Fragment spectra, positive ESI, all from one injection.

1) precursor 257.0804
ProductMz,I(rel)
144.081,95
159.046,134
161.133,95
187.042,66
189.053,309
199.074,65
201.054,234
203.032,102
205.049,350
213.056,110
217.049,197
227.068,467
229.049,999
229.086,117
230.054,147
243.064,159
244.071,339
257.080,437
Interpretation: The ion is C15H13O4+. Likely class: Coumarins and derivatives. Estimated probability 1.00. tR 5.1 min.
Peaks: 189.053: C11H9O3+ loss of C4H4O; 201.054: C12H9O3+ loss of C3H4O; 205.049: C11H9O4+ loss of C4H4; 217.049: C12H9O4+ loss of C3H4; 229.049: C13H9O4+ loss of C2H4; 229.086: C14H13O3+ loss of CO; 243.064: C14H11O4+ loss of CH2; 257.080: C15H13O4+ (precursor)

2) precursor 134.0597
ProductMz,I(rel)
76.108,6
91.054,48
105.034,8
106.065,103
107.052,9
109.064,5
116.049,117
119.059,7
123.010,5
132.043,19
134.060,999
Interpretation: The ion is C8H8NO+. Estimated probability 1.00. tR 5.2 min.
Peaks: 91.054: C7H7+ loss of HNCO; 106.065: C7H8N+ loss of CO; 116.049: C8H6N+ loss of H2O; 134.060: C8H8NO+ (precursor)

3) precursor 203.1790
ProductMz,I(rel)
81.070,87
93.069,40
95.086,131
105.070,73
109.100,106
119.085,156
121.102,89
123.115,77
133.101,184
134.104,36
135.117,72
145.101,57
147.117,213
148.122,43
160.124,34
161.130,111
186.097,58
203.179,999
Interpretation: The ion is C15H23+. Estimated probability 1.00. tR 5.3 min.
Peaks: 81.070: C6H9+ loss of C9H14; 93.069: C7H9+ loss of C8H14; 95.086: C7H11+ loss of C8H12; 105.070: C8H9+ loss of C7H14; 119.085: C9H11+ loss of C6H12; 133.101: C10H13+ loss of C5H10; 135.117: C10H15+ loss of C5H8; 145.101: C11H13+ loss of C4H10; 147.117: C11H15+ loss of C4H8; 160.124: C12H16+•; 203.179: C15H23+ (precursor)

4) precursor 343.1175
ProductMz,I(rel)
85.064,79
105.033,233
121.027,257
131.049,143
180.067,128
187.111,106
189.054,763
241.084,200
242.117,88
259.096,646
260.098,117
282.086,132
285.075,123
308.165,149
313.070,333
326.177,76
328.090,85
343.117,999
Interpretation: C19H19O6+; most likely C19H18O6 as [M+H]+. No structure assigned. Estimated probability 0.92. tR 5.3 min.
Peaks: 85.064: C5H9O+; 105.033: C7H5O+; 131.049: C9H7O+; 187.111: C13H15O+ loss of C6H4O5; 189.054: C11H9O3+ loss of C8H10O3; 241.084: C15H13O3+ loss of C4H6O3; 259.096: C15H15O4+ loss of C4H4O2; 285.075: C16H13O5+ loss of C3H6O; 313.070: C17H13O6+ loss of C2H6; 343.117: C19H19O6+ (precursor)

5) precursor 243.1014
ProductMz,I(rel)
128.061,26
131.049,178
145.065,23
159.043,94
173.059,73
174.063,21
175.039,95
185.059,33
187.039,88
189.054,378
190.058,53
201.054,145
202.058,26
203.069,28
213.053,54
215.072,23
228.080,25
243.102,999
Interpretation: The ion is C15H15O3+. Likely class: Coumarins and derivatives. Estimated probability 1.00. tR 5.4 min.
Peaks: 131.049: C9H7O+ loss of C6H8O2; 145.065: C10H9O+ loss of C5H6O2; 159.043: C10H7O2+ loss of C5H8O; 173.059: C11H9O2+ loss of C4H6O; 175.039: C10H7O3+ loss of C5H8; 185.059: C12H9O2+ loss of C3H6O; 187.039: C11H7O3+ loss of C4H8; 189.054: C11H9O3+ loss of C4H6; 201.054: C12H9O3+ loss of C3H6; 203.069: C12H11O3+ loss of C3H4; 213.053: C13H9O3+ loss of C2H6; 243.102: C15H15O3+ (precursor)

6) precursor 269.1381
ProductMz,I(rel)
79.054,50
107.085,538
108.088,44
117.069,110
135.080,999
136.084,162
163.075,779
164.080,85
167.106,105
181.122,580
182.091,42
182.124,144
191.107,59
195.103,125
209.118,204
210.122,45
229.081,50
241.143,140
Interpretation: The ion is C14H21O5+. Estimated probability 1.00. tR 5.7 min.
Peaks: 79.054: C6H7+ loss of C8H14O5; 107.085: C8H11+ loss of C6H10O5; 117.069: C9H9+ loss of C5H12O5; 135.080: C9H11O+ loss of C5H10O4; 163.075: C10H11O2+ loss of C4H10O3; 167.106: C10H15O2+ loss of C4H6O3; 181.122: C11H17O2+ loss of C3H4O3; 241.143: C13H21O4+ loss of CO

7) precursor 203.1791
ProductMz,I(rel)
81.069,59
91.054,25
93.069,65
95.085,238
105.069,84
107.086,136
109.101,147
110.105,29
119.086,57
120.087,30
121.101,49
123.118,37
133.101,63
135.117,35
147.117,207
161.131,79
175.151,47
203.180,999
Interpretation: The ion is C15H23+. Estimated probability 1.00. tR 5.7 min.
Peaks: 81.069: C6H9+ loss of C9H14; 91.054: C7H7+ loss of C8H16; 93.069: C7H9+ loss of C8H14; 95.085: C7H11+ loss of C8H12; 105.069: C8H9+ loss of C7H14; 107.086: C8H11+ loss of C7H12; 109.101: C8H13+ loss of C7H10; 119.086: C9H11+ loss of C6H12; 121.101: C9H13+ loss of C6H10; 133.101: C10H13+ loss of C5H10; 135.117: C10H15+ loss of C5H8; 147.117: C11H15+ loss of C4H8; 161.131: C12H17+ loss of C3H6; 203.180: C15H23+ (precursor)

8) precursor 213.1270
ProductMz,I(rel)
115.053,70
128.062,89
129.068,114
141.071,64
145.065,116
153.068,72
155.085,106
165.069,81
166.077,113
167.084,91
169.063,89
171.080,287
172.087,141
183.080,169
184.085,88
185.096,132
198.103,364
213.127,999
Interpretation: The ion is C15H17O+. Estimated probability 1.00. tR 6.0 min.
Peaks: 128.062: C10H8+•; 145.065: C10H9O+ loss of C5H8; 155.085: C12H11+ loss of C3H6O; 165.069: C13H9+ loss of C2H8O; 166.077: C13H10+•; 171.080: C12H11O+ loss of C3H6; 172.087: C12H12O+•; 183.080: C13H11O+ loss of C2H6; 185.096: C13H13O+ loss of C2H4; 198.103: C14H14O+•; 213.127: C15H17O+ (precursor)

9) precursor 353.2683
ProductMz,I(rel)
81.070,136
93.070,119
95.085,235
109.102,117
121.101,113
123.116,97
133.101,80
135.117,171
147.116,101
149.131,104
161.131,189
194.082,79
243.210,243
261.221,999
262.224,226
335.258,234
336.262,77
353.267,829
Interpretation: C21H37O4+; most likely C21H36O4 as [M+H]+. No structure assigned. Likely class: Fatty Acyls. Estimated probability 0.99. tR 6.2 min.
Peaks: 81.070: C6H9+; 93.070: C7H9+; 95.085: C7H11+; 109.102: C8H13+; 121.101: C9H13+; 133.101: C10H13+; 135.117: C10H15+; 147.116: C11H15+; 149.131: C11H17+; 161.131: C12H17+ loss of C9H20O4; 243.210: C18H27+ loss of C3H10O4; 261.221: C18H29O+ loss of C3H8O3; 335.258: C21H35O3+ loss of H2O; 353.267: C21H37O4+ (precursor)

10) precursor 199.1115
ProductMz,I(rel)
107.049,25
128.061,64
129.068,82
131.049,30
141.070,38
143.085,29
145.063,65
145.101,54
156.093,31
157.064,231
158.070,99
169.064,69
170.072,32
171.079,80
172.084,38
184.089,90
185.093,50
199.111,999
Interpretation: The ion is C14H15O+. Estimated probability 1.00. tR 6.4 min.
Peaks: 107.049: C7H7O+ loss of C7H8; 131.049: C9H7O+ loss of C5H8; 141.070: C11H9+ loss of C3H6O; 143.085: C11H11+ loss of C3H4O; 145.063: C10H9O+ loss of C4H6; 145.101: C11H13+ loss of C3H2O; 156.093: C12H12+•; 157.064: C11H9O+ loss of C3H6; 169.064: C12H9O+ loss of C2H6; 170.072: C12H10O+•; 171.079: C12H11O+ loss of C2H4; 184.089: C13H12O+•; 199.111: C14H15O+ (precursor)

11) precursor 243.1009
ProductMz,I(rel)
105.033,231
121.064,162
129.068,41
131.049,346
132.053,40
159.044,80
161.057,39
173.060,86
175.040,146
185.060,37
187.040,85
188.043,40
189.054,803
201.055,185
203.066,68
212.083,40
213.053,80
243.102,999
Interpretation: The ion is C15H15O3+. Likely class: Coumarins and derivatives. Estimated probability 1.00. tR 6.5 min.
Peaks: 105.033: C7H5O+ loss of C8H10O2; 121.064: C8H9O+ loss of C7H6O2; 131.049: C9H7O+ loss of C6H8O2; 159.044: C10H7O2+ loss of C5H8O; 173.060: C11H9O2+ loss of C4H6O; 185.060: C12H9O2+ loss of C3H6O; 189.054: C11H9O3+ loss of C4H6; 201.055: C12H9O3+ loss of C3H6; 243.102: C15H15O3+ (precursor)

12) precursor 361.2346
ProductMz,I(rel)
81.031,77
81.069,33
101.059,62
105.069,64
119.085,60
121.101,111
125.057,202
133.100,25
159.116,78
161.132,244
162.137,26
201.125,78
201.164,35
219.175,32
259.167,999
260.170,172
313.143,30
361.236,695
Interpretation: C20H34NaO4+; most likely C20H34O4 as [M+Na]+. No structure assigned. Estimated probability 0.96. tR 6.6 min.
Peaks: 81.031: C3H6NaO+; 101.059: C5H9O2+; 105.069: C8H9+; 119.085: C9H11+; 121.101: C9H13+; 125.057: C5H10NaO2+; 159.116: C12H15+; 161.132: C12H17+; 201.125: C12H18NaO+ loss of C8H16O3; 259.167: C15H24NaO2+ loss of C5H10O2; 361.236: C20H34NaO4+ (precursor)

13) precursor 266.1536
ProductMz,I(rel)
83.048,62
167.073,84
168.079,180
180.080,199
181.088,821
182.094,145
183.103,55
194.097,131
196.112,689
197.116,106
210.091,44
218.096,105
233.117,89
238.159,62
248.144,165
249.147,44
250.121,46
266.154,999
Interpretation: The ion is C18H20NO+. Estimated probability 1.00. tR 7.0 min.
Peaks: 167.073: C12H9N+•; 180.080: C13H10N+ loss of C5H10O; 181.088: C13H11N+•; 194.097: C14H12N+ loss of C4H8O; 196.112: C14H14N+ loss of C4H6O; 210.091: C14H12NO+ loss of C4H8; 218.096: C16H12N+ loss of C2H8O; 238.159: C17H20N+ loss of CO; 248.144: C18H18N+ loss of H2O; 250.121: C17H16NO+ loss of CH4; 266.154: C18H20NO+ (precursor)

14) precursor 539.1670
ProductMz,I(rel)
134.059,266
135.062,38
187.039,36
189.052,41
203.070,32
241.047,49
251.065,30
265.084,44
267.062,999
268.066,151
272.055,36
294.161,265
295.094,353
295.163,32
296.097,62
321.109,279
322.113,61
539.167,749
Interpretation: C30H28NaO8+; most likely C30H28O8 as [M+Na]+. No structure assigned. Estimated probability 0.93. tR 7.2 min.
Peaks: 189.052: C9H10NaO3+; 241.047: C12H10NaO4+; 265.084: C15H14NaO3+; 267.062: C14H12NaO4+; 294.161: C20H22O2+•; 295.094: C16H16NaO4+; 321.109: C18H18NaO4+; 539.167: C30H28NaO8+ (precursor)

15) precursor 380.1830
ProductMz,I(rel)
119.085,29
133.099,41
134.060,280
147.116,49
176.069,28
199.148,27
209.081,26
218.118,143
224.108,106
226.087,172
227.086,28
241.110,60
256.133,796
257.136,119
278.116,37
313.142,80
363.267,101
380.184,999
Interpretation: C21H27NNaO4+; most likely C21H27NO4 as [M+Na]+. No structure assigned. Estimated probability 0.91. tR 7.3 min.
Ranked candidates for C21H27NO4 [M+Na]+: 0.09 C=C(C)C(Cc1c(OC)c2ccccc2n(C)c1=O)OC(=O)CC(C)C (in silico); 0.08 CCCCC(=O)OC1C=CC23CCN(C)c4ccc(OC)c(c42)OC3C1; 0.83 other
Peaks: 134.060: C8H8NO+; 147.116: C11H15+; 218.118: C13H16NO2+ loss of C8H11NaO2; 224.108: C15H14NO+ loss of C6H13NaO3; 226.087: C14H12NO2+ loss of C7H15NaO2; 256.133: C16H18NO2+ loss of C5H9NaO2; 313.142: C19H21O4+ loss of C2H6NNa; 380.184: C21H27NNaO4+ (precursor)

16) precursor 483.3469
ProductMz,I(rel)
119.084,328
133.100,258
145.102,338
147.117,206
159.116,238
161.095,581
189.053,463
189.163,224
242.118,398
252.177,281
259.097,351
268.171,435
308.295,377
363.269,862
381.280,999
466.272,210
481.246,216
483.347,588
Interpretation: The ion is C31H47O4+. Estimated probability 0.94. tR 7.3 min.
Peaks: 133.100: C10H13+; 145.102: C11H13+; 147.117: C11H15+; 159.116: C12H15+; 161.095: C11H13O+; 189.053: C11H9O3+; 189.163: C14H21+; 363.269: C26H35O+ loss of C5H12O3; 381.280: C26H37O2+ loss of C5H10O2; 483.347: C31H47O4+ (precursor)

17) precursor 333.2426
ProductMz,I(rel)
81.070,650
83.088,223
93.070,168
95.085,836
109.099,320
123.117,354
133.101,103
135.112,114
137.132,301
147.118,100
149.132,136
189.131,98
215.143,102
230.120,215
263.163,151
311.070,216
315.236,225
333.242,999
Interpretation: The ion is C21H33O3+. Estimated probability 0.99. tR 7.5 min.
Ranked candidates for C21H32O3 [M+H]+: 0.20 Methoxycoronarin D, C=C1CCC2C(C)(C)CCCC2(C)C1CC=C1CC(OC)OC1=O; 0.09 Alfaxalone, CC(=O)C1CCC2C3CCC4CC(O)CCC4(C)C3C(=O)CC12C; 0.71 other
Peaks: 81.070: C6H9+; 93.070: C7H9+; 95.085: C7H11+; 123.117: C9H15+; 133.101: C10H13+; 137.132: C10H17+ loss of C11H16O3; 149.132: C11H17+ loss of C10H16O3; 215.143: C15H19O+ loss of C6H14O2; 263.163: C16H23O3+ loss of C5H10; 333.242: C21H33O3+ (precursor)

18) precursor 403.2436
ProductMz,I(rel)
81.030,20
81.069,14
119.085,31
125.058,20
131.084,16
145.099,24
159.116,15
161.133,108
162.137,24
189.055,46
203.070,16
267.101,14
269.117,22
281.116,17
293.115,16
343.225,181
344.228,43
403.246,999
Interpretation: C22H36NaO5+; most likely C22H36O5 as [M+Na]+. No structure assigned. Likely class: Prenol lipids. Estimated probability 0.94. tR 7.5 min.
Peaks: 81.069: C6H9+; 119.085: C9H11+; 125.058: C5H10NaO2+; 131.084: C10H11+; 159.116: C12H15+; 161.133: C12H17+; 189.055: C11H9O3+; 203.070: C12H11O3+; 343.225: C22H31O3+ loss of H5NaO2; 403.246: C22H36NaO5+ (precursor)

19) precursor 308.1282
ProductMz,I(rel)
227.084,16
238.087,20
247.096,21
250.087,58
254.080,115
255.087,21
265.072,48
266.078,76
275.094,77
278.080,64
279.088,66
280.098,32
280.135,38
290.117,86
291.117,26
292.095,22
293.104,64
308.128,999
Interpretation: C19H18NO3+; most likely C19H17NO3 as [M+H]+. No structure assigned. Likely class: Quinolines and derivatives. Estimated probability 0.91. tR 7.5 min.
Ranked candidates for C19H17NO3 [M+H]+: 0.17 Rutacridone, C=C(C)C1Cc2c(cc(O)c3c(=O)c4ccccc4n(C)c23)O1; 0.08 Noracronycine, Cn1c2ccccc2c(=O)c2c(O)cc3c(c21)C=CC(C)(C)O3; 0.05 C=C(C)C1Cc2c(cc(OC)c3c(=O)c4ccccc4[nH]c23)O1; 0.03 C=C(C)C1Cc2c(cc3c(c2O)c(=O)c2ccccc2n3C)O1; 0.67 other
Peaks: 250.087: C16H12NO2+ loss of C3H6O; 254.080: C15H12NO3+ loss of C4H6; 255.087: C15H13NO3+•; 265.072: C16H11NO3+•; 275.094: C18H13NO2+•; 278.080: C17H12NO3+ loss of C2H6; 279.088: C17H13NO3+•; 290.117: C19H16NO2+ loss of H2O; 292.095: C18H14NO3+ loss of CH4; 293.104: C18H15NO3+•; 308.128: C19H18NO3+ (precursor)

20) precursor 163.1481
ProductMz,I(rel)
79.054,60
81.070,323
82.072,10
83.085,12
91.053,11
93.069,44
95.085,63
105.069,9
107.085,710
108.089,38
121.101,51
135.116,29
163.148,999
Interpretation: The ion is C12H19+. Estimated probability 1.00. tR 7.8 min.
Peaks: 79.054: C6H7+ loss of C6H12; 81.070: C6H9+ loss of C6H10; 93.069: C7H9+ loss of C5H10; 95.085: C7H11+ loss of C5H8; 107.085: C8H11+ loss of C4H8; 121.101: C9H13+ loss of C3H6; 135.116: C10H15+ loss of C2H4; 163.148: C12H19+ (precursor)

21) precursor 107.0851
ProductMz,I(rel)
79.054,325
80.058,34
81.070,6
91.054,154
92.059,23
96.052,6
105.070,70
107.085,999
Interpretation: The ion is C8H11+. Estimated probability 1.00. tR 7.9 min.
Peaks: 79.054: C6H7+ loss of C2H4; 91.054: C7H7+ loss of CH4; 107.085: C8H11+ (precursor)

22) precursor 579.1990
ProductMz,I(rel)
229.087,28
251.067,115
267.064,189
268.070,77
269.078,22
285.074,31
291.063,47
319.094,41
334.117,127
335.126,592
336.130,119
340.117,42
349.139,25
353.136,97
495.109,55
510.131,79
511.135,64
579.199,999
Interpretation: C33H32NaO8+; most likely C33H32O8 as [M+Na]+. No structure assigned. Estimated probability 0.96. tR 8.0 min.
Ranked candidates for C33H32O8 [M+Na]+: 0.09 C=CC(C)(C)c1c2c(c(OC3c4c(ccc5ccc(=O)oc45)OC(C)(C)C3O)c3ccc(=O)oc13)C=CC(C)(C)O2; 0.03 C=CC(C)(C)c1c2c(cc3ccc(=O)oc13)C(OC1c3c(ccc4ccc(=O)oc34)OC(C)(C)C1O)=CC(C)(C)O2; 0.88 other
Peaks: 251.067: C14H12NaO3+; 268.070: C14H13NaO4+•; 291.063: C16H12NaO4+; 319.094: C18H16NaO4+; 334.117: C19H19NaO4+•; 349.139: C20H22NaO4+; 511.135: C28H24NaO8+ loss of C5H8; 579.199: C33H32NaO8+ (precursor)

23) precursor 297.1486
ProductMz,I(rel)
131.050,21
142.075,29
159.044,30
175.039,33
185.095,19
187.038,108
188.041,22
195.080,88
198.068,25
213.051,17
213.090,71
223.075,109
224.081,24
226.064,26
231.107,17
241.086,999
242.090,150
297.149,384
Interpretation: The ion is C19H21O3+. Estimated probability 1.00. tR 8.1 min.
Peaks: 187.038: C11H7O3+ loss of C8H14; 195.080: C14H11O+ loss of C5H10O2; 213.090: C14H13O2+ loss of C5H8O; 223.075: C15H11O2+ loss of C4H10O; 241.086: C15H13O3+ loss of C4H8

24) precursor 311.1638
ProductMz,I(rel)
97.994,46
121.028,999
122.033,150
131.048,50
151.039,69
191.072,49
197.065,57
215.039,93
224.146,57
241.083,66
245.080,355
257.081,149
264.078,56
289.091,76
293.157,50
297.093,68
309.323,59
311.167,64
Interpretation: The ion is C20H23O3+. Estimated probability 0.95. tR 8.2 min.
Peaks: 121.028: C7H5O2+ loss of C13H18O; 151.039: C8H7O3+ loss of C12H16; 311.167: C20H23O3+ (precursor)

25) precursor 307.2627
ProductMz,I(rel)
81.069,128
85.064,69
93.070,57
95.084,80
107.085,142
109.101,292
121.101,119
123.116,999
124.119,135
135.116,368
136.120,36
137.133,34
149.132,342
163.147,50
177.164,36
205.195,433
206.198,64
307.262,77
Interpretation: The ion is C20H35O2+. Estimated probability 1.00. tR 8.4 min.
Peaks: 81.069: C6H9+; 85.064: C5H9O+; 93.070: C7H9+; 107.085: C8H11+; 109.101: C8H13+ loss of C12H22O2; 121.101: C9H13+ loss of C11H22O2; 123.116: C9H15+ loss of C11H20O2; 135.116: C10H15+ loss of C10H20O2; 149.132: C11H17+ loss of C9H18O2; 163.147: C12H19+ loss of C8H16O2; 205.195: C15H25+ loss of C5H10O2; 307.262: C20H35O2+ (precursor)

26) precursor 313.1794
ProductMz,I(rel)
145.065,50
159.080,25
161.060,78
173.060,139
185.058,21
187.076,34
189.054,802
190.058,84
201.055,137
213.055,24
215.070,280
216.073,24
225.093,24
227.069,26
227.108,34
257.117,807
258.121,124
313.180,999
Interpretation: The ion is C20H25O3+. Estimated probability 1.00. tR 8.4 min.
Peaks: 145.065: C10H9O+ loss of C10H16O2; 161.060: C10H9O2+ loss of C10H16O; 173.060: C11H9O2+ loss of C9H16O; 187.076: C12H11O2+ loss of C8H14O; 189.054: C11H9O3+ loss of C9H16; 201.055: C12H9O3+ loss of C8H16; 215.070: C13H11O3+ loss of C7H14; 257.117: C16H17O3+ loss of C4H8; 313.180: C20H25O3+ (precursor)

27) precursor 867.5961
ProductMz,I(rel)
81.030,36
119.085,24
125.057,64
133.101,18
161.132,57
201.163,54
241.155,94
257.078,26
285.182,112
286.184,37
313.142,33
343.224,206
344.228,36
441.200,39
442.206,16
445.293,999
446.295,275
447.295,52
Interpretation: The ion is C50H84NaO10+. Likely class: Prenol lipids. Estimated probability 0.99. tR 8.6 min.
Peaks: 125.057: C5H10NaO2+; 161.132: C12H17+; 201.163: C15H21+; 241.155: C15H22NaO+; 285.182: C17H26NaO2+; 343.224: C20H32NaO3+

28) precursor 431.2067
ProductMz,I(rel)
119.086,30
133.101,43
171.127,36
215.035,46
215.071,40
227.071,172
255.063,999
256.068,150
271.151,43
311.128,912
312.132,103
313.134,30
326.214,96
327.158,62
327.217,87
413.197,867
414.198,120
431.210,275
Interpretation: C24H31O7+; most likely C24H30O7 as [M+H]+. No structure assigned. Likely class: Coumarins and derivatives. Estimated probability 0.92. tR 8.6 min.
Peaks: 133.101: C10H13+; 215.071: C13H11O3+; 255.063: C15H11O4+ loss of C9H20O3; 311.128: C19H19O4+ loss of C5H12O3; 327.158: C20H23O4+ loss of C4H8O3; 413.197: C24H29O6+ loss of H2O; 431.210: C24H31O7+ (precursor)

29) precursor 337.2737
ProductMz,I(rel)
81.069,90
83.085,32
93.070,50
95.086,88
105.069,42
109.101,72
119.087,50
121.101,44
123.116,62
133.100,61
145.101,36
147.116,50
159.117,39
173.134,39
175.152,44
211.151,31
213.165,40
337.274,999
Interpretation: The ion is C21H37O3+. Estimated probability 0.98. tR 8.7 min.
Ranked candidates for C21H36O3 [M+H]+: 0.26 Pregnanetriol, CC(O)C1(O)CCC2C3CCC4CC(O)CCC4(C)C3CCC21C; 0.06 COCC12CCC(O)CC1CCC1C3CCC(OC)C3(C)CCC12; 0.05 CC(O)(O)C1CCC2C3CCC4CC(O)CCC4(C)C3CCC21C; 0.04 CC(O)C1C(O)CC2C3CCC4CC(O)CCC4(C)C3CCC21C; 0.59 other
Peaks: 81.069: C6H9+; 83.085: C6H11+; 93.070: C7H9+; 95.086: C7H11+; 105.069: C8H9+; 109.101: C8H13+; 121.101: C9H13+; 123.116: C9H15+; 133.100: C10H13+; 145.101: C11H13+ loss of C10H24O3; 147.116: C11H15+ loss of C10H22O3; 159.117: C12H15+ loss of C9H22O3; 337.274: C21H37O3+ (precursor)

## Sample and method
Sample origin: Citrus sinensis
Mass spectrometer: maXis 4G
Preparation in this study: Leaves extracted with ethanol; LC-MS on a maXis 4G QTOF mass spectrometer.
Method: maXis 4G LC-MS
Extract: ethanol
Material: leaf
Data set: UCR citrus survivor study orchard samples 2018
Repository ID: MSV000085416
